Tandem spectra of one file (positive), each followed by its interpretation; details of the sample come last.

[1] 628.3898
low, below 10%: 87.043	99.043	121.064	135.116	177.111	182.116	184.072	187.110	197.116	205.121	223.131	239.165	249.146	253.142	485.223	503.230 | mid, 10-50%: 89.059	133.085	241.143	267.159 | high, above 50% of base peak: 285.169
Composition C29H58NO13+; not identified further. This ion alone may not settle the call. tR 6.1 min.
Peaks: m/z 89.059 C4H9O2+; m/z 99.043 C5H7O2+; m/z 135.116 C10H15+; m/z 177.111 C8H17O4+; m/z 205.121 C13H17O2+; m/z 241.143 C13H21O4+; m/z 267.159 C15H23O4+; m/z 285.169 C15H25O5+

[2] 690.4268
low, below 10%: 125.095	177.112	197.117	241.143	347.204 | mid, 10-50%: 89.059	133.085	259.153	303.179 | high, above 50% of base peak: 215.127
Ion C31H64NO15+, likely [M+NH4]+ of C31H60O15; structure open. tR 6.2 min.
Peaks: m/z 89.059 C4H9O2+; m/z 215.127 C11H19O4+; m/z 241.143 C13H21O4+; m/z 259.153 C13H23O5+; m/z 303.179 C15H27O6+
Structure candidates for C31H60O15 [M+NH4]+, most likely first: O=C(O)CCCCCCCC(=O)OCCOCCOCCOCCOCCOCCOCCOCCOCCOCCOCCO (in silico), p=0.20; not listed, p=0.80

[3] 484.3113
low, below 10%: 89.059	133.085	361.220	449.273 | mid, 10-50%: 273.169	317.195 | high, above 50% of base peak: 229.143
Ion C22H46NO10+, likely [M+NH4]+ of C22H42O10; structure open. tR 6.3 min.
Peaks: m/z 229.143 C12H21O4+
Structure candidates for C22H42O10 [M+NH4]+, most likely first: O=C(O)CCCCCCCCC(=O)OCCOCCOCCOCCOCCOCCO (in silico), p=0.18; bis[2-[2-(2-hydroxyethoxy)ethoxy]ethyl] decanedioate, O=C(CCCCCCCCC(=O)OCCOCCOCCO)OCCOCCOCCO, p=0.06; not listed, p=0.76

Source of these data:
Source given for the study: environmental samples
Acquired on: LTQ Orbitrap Elite
Study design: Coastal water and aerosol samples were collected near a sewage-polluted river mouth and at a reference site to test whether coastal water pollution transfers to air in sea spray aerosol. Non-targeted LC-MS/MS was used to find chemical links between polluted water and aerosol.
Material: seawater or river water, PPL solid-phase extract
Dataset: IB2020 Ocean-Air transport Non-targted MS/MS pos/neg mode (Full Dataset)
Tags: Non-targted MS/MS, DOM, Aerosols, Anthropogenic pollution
